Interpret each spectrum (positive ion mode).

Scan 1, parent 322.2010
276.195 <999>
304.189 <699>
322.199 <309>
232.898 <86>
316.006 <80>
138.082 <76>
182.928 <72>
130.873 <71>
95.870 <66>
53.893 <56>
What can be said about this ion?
Ion formula C18H28NO4+; adduct and structure open. Retention time: 45.9 min.
Chance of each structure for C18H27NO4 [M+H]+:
  Croomine, CC1CC(C2CCC3N2CCCCC32CC(C)C(=O)O2)OC1=O, p=0.12
  CNC(=O)CC(C(=O)O)c1ccc(OCCCCC(C)C)cc1, p=0.04
  other, p=0.84

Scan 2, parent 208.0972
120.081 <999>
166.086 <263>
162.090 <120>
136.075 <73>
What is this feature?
Neutral formula C11H13NO3 ([M+H]+); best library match N-acetylphenylalanine, SMILES CC(=O)NC(Cc1ccccc1)C(=O)O. Compound class: Organic acids and derivatives > Carboxylic acids and derivatives. Retention time: 45.9 min.

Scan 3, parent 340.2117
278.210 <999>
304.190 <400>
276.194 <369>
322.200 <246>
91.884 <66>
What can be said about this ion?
Assigned ions: 322.200 C18H28NO4+, 304.190 C18H26NO3+, 278.210 C17H28NO2+, 276.194 C17H26NO2+. C18H30NO5+; most likely C18H29NO5 as [M+H]+. No structure assigned. Retention time: 45.9 min.

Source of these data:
Organism or sample type: Streptomyces coelicolor
Instrument: Diones UltiMate 3000
Preparation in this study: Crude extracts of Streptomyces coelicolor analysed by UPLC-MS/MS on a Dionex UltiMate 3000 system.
Title: Streptomyces data August 2019
